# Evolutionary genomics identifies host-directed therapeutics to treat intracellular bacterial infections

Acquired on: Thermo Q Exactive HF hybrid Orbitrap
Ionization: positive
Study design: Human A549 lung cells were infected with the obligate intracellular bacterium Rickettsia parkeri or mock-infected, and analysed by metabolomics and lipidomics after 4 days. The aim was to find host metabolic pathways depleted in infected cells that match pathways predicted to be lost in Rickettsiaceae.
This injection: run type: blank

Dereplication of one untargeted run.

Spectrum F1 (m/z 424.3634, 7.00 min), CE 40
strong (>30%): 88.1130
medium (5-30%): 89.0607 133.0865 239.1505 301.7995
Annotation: Composition C22H50NO6+; not identified further. Class: Organooxygen compounds. Confidence 0.94.
Assigned peaks: 239.1505: C10H23O6+

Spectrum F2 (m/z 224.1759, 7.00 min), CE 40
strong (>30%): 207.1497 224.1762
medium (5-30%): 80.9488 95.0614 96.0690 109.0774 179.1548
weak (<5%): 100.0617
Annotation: Composition C12H22N3O+; not identified further. Confidence 0.96.
Assigned peaks: 224.1762: C12H22N3O+ (precursor) | 207.1497: C12H19N2O+ | 179.1548: C11H19N2+ | 109.0774: C6H9N2+ | 95.0614: C5H7N2+

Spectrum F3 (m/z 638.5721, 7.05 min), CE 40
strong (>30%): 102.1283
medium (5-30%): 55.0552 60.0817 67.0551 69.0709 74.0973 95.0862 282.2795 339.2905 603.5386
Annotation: Composition C39H76NO5+; not identified further. Class: Glycerolipids. Confidence 1.00.
Assigned peaks: 603.5386: C39H71O4+ | 339.2905: C21H39O3+ | 95.0862: C7H11+ | 69.0709: C5H9+ | 67.0551: C5H7+ | 55.0552: C4H7+

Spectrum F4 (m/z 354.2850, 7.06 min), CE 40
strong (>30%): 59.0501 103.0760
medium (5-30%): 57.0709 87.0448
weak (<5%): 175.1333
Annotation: C17H40NO6+; most likely C17H36O6 as [M+NH4]+. No structure assigned. Class: Organooxygen compounds. Confidence 0.95.
Assigned peaks: 175.1333: C9H19O3+ | 103.0760: C5H11O2+ | 87.0448: C4H7O2+ | 59.0501: C3H7O+ | 57.0709: C4H9+
Possible structures for C17H36O6 [M+NH4]+ (probability): CCCCOCCOCCOCOCCOCCOCCCC: 38% | not listed: 62%

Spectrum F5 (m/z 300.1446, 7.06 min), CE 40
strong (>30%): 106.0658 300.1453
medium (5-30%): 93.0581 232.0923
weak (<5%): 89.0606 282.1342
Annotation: C14H22NO6+ fits the precursor and fragments; [M+H]+ of C14H21NO6. Structure not assigned.
Assigned peaks: 300.1453: C14H22NO6+ (precursor) | 106.0658: C7H8N+ | 93.0581: C6H7N+• | 89.0606: C4H9O2+

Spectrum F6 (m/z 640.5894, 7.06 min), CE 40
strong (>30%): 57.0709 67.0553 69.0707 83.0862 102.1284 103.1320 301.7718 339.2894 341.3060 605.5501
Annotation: Composition C39H78NO5+; not identified further. Confidence 0.99.
Assigned peaks: 83.0862: C6H11+ | 69.0707: C5H9+ | 67.0553: C5H7+ | 57.0709: C4H9+

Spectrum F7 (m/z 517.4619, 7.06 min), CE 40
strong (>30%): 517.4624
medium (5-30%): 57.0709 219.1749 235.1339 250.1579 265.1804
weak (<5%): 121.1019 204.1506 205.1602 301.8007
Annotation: No confident match or formula.

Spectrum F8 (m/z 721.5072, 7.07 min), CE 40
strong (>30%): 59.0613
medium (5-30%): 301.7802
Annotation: Unassigned.

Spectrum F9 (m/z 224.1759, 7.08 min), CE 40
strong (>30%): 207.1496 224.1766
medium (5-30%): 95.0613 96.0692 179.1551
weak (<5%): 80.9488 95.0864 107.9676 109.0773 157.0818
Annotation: Composition C12H22N3O+; not identified further. Confidence 0.96.
Assigned peaks: 224.1766: C12H22N3O+ (precursor) | 207.1496: C12H19N2O+ | 179.1551: C11H19N2+ | 109.0773: C6H9N2+ | 95.0864: C7H11+ | 95.0613: C5H7N2+

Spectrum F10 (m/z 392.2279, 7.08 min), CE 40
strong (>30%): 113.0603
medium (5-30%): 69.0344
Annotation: Composition C18H34NO8+; not identified further. Confidence 0.93.
Assigned peaks: 113.0603: C6H9O2+ | 69.0344: C4H5O+

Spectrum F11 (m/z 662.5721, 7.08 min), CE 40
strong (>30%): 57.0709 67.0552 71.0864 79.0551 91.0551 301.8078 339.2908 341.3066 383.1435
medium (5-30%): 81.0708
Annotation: Composition C41H76NO5+; not identified further. Class: Glycerolipids. Confidence 0.99.
Assigned peaks: 341.3066: C21H41O3+ | 339.2908: C21H39O3+ | 91.0551: C7H7+ | 81.0708: C6H9+ | 79.0551: C6H7+ | 71.0864: C5H11+ | 67.0552: C5H7+ | 57.0709: C4H9+

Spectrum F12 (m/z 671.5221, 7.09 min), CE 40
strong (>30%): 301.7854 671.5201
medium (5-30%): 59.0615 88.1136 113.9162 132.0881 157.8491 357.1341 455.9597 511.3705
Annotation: No confident match or formula.

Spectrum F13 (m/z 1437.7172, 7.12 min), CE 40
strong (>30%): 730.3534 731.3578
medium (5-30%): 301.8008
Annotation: Unassigned.

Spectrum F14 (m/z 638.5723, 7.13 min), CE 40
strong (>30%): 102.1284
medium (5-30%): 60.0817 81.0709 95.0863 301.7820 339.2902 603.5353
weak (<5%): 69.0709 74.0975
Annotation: Composition C39H76NO5+; not identified further. Class: Glycerolipids. Confidence 1.00.
Assigned peaks: 95.0863: C7H11+ | 81.0709: C6H9+ | 69.0709: C5H9+

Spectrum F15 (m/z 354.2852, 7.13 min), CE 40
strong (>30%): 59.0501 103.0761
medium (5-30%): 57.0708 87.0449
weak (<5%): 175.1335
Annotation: C17H40NO6+; most likely C17H36O6 as [M+NH4]+. No structure assigned. Class: Organooxygen compounds. Confidence 0.95.
Assigned peaks: 175.1335: C9H19O3+ | 103.0761: C5H11O2+ | 87.0449: C4H7O2+ | 59.0501: C3H7O+ | 57.0708: C4H9+
Possible structures for C17H36O6 [M+NH4]+ (probability): CCCCOCCOCCOCOCCOCCOCCCC: 38% | not listed: 62%

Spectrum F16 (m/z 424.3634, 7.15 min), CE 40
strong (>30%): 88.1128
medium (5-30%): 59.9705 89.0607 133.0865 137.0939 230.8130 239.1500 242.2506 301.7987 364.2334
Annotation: Composition C22H50NO6+; not identified further. Class: Organooxygen compounds. Confidence 0.94.
Assigned peaks: 239.1500: C10H23O6+

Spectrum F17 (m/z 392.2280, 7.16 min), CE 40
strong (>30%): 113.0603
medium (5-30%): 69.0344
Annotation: C18H34NO8+; most likely C18H30O8 as [M+NH4]+. No structure assigned. Confidence 0.98.
Assigned peaks: 113.0603: C6H9O2+ | 69.0344: C4H5O+
Possible structures for C18H30O8 [M+NH4]+ (probability): C=C(C)C(=O)OCCOCCOCCOCCOCCOC(=O)C(=C)C: 53% | not listed: 47%

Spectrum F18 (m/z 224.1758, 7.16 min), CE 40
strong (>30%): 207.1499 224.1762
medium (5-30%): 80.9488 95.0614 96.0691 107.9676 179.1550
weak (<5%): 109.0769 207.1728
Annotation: Composition C12H22N3O+; not identified further. Confidence 0.96.
Assigned peaks: 224.1762: C12H22N3O+ (precursor) | 207.1499: C12H19N2O+ | 179.1550: C11H19N2+ | 109.0769: C6H9N2+ | 95.0614: C5H7N2+

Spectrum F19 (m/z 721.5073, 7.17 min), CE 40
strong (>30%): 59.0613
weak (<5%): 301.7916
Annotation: Unassigned.

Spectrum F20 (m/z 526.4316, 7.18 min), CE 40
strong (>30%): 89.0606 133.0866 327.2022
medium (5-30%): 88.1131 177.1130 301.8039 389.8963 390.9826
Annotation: C27H60NO8+; most likely C27H56O8 as [M+NH4]+. No structure assigned. Class: Organooxygen compounds. Confidence 0.96.
Possible structures for C27H56O8 [M+NH4]+ (probability): CCCCCCCCCCCCCOCCOCCOCCOCCOCCOCCOCCO: 19% | CCCCCCCCCCCC(C)OCCOCCOCCOCCOCCOCCOCCO (in silico): 10% | not listed: 71%

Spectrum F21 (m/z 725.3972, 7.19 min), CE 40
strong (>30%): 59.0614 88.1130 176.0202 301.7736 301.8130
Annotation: Unassigned.

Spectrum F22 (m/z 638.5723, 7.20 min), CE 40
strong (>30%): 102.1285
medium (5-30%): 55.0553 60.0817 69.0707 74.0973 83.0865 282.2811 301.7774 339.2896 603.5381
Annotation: Composition C39H76NO5+; not identified further. Confidence 1.00.
Assigned peaks: 603.5381: C39H71O4+ | 282.2811: C18H36NO+ | 83.0865: C6H11+ | 69.0707: C5H9+ | 55.0553: C4H7+

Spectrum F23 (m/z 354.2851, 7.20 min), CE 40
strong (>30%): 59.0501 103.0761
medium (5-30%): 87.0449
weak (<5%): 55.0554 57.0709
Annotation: C17H40NO6+; most likely C17H36O6 as [M+NH4]+. No structure assigned. Class: Organooxygen compounds. Confidence 0.95.
Assigned peaks: 103.0761: C5H11O2+ | 87.0449: C4H7O2+ | 59.0501: C3H7O+ | 57.0709: C4H9+ | 55.0554: C4H7+
Possible structures for C17H36O6 [M+NH4]+ (probability): CCCCOCCOCCOCOCCOCCOCCCC: 38% | not listed: 62%

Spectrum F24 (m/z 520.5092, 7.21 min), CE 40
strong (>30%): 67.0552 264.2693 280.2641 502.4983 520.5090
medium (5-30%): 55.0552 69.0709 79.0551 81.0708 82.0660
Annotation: No annotation.

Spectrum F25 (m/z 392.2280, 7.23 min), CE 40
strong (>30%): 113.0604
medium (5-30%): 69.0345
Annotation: C18H34NO8+; most likely C18H30O8 as [M+NH4]+. No structure assigned. Confidence 0.98.
Assigned peaks: 113.0604: C6H9O2+ | 69.0345: C4H5O+
Possible structures for C18H30O8 [M+NH4]+ (probability): C=C(C)C(=O)OCCOCCOCCOCCOCCOC(=O)C(=C)C: 53% | not listed: 47%

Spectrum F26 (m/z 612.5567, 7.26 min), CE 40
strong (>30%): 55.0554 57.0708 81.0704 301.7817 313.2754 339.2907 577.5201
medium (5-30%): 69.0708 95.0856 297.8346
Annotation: [M+NH4]+ of DG 16:0_18:1, C37H70O5 (rule-based lipid annotation).
Assigned peaks: 339.2907: C21H39O3+ | 313.2754: C19H37O3+ | 95.0856: C7H11+ | 81.0704: C6H9+ | 69.0708: C5H9+ | 57.0708: C4H9+ | 55.0554: C4H7+

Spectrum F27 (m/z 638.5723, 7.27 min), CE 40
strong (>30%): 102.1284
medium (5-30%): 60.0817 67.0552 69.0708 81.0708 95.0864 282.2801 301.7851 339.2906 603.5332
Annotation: Composition C39H76NO5+; not identified further. Class: Glycerolipids. Confidence 1.00.
Assigned peaks: 339.2906: C21H39O3+ | 282.2801: C18H36NO+ | 95.0864: C7H11+ | 81.0708: C6H9+ | 69.0708: C5H9+ | 67.0552: C5H7+

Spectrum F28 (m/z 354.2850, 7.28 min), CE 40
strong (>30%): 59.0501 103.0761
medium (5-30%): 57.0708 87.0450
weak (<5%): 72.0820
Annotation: C17H40NO6+; most likely C17H36O6 as [M+NH4]+. No structure assigned. Class: Organooxygen compounds. Confidence 0.95.
Assigned peaks: 103.0761: C5H11O2+ | 87.0450: C4H7O2+ | 59.0501: C3H7O+ | 57.0708: C4H9+
Possible structures for C17H36O6 [M+NH4]+ (probability): CCCCOCCOCCOCOCCOCCOCCCC: 38% | not listed: 62%

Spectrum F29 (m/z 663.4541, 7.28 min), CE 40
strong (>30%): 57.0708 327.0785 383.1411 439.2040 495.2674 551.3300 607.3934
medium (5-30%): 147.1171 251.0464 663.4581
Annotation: No annotation.

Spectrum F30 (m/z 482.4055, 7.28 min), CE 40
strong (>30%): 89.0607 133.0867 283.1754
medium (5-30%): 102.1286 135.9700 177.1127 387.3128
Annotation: C25H56NO7+; most likely C25H52O7 as [M+NH4]+. No structure assigned. Class: Organooxygen compounds. Confidence 0.92.
Assigned peaks: 387.3128: C22H43O5+
Possible structures for C25H52O7 [M+NH4]+ (probability): CCCCCCCCCCCCCOCCOCCOCCOCCOCCOCCO: 28% | CCCCCCCCCCCC(C)OCCOCCOCCOCCOCCOCCO (in silico): 6% | not listed: 66%

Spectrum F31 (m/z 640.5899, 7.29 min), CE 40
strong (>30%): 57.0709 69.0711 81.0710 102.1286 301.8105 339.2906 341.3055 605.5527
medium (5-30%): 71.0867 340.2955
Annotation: Composition C39H78NO5+; not identified further. Class: Glycerolipids. Confidence 0.99.
Assigned peaks: 605.5527: C39H73O4+ | 339.2906: C21H39O3+ | 81.0710: C6H9+ | 71.0867: C5H11+ | 69.0711: C5H9+ | 57.0709: C4H9+

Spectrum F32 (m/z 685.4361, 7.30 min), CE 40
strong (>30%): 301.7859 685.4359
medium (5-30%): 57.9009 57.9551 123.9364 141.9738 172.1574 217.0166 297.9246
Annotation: Not annotated.

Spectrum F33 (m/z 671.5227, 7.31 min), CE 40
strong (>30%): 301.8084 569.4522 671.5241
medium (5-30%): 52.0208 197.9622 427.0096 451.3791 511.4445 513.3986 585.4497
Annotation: Unknown.

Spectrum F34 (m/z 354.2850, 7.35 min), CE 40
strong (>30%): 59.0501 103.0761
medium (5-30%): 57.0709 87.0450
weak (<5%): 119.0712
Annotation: C17H40NO6+; most likely C17H36O6 as [M+NH4]+. No structure assigned. Class: Organooxygen compounds. Confidence 0.95.
Assigned peaks: 119.0712: C5H11O3+ | 103.0761: C5H11O2+ | 87.0450: C4H7O2+ | 59.0501: C3H7O+ | 57.0709: C4H9+
Possible structures for C17H36O6 [M+NH4]+ (probability): CCCCOCCOCCOCOCCOCCOCCCC: 38% | not listed: 62%

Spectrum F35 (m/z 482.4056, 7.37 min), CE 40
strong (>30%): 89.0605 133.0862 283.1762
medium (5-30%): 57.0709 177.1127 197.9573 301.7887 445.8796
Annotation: C25H56NO7+; most likely C25H52O7 as [M+NH4]+. No structure assigned. Class: Organooxygen compounds. Confidence 0.91.
Assigned peaks: 283.1762: C12H27O7+ | 57.0709: C4H9+
Possible structures for C25H52O7 [M+NH4]+ (probability): CCCCCCCCCCCCCOCCOCCOCCOCCOCCOCCO: 28% | CCCCCCCCCCCC(C)OCCOCCOCCOCCOCCOCCO (in silico): 6% | not listed: 66%

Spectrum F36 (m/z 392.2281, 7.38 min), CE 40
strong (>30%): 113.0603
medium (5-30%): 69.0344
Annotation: Composition C18H34NO8+; not identified further. Confidence 1.00.
Assigned peaks: 113.0603: C6H9O2+ | 69.0344: C4H5O+

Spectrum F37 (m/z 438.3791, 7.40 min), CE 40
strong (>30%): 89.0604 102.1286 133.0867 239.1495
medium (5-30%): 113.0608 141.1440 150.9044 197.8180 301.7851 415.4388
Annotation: Composition C23H52NO6+; not identified further. Class: Organooxygen compounds. Confidence 0.96.
Assigned peaks: 239.1495: C10H23O6+ | 113.0608: C6H9O2+

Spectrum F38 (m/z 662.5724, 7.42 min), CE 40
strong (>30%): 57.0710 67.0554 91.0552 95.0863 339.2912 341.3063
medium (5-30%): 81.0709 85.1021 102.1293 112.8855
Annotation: Composition C41H76NO5+; not identified further. Class: Glycerolipids. Confidence 0.99.
Assigned peaks: 341.3063: C21H41O3+ | 339.2912: C21H39O3+ | 95.0863: C7H11+ | 91.0552: C7H7+ | 85.1021: C6H13+ | 81.0709: C6H9+ | 67.0554: C5H7+ | 57.0710: C4H9+
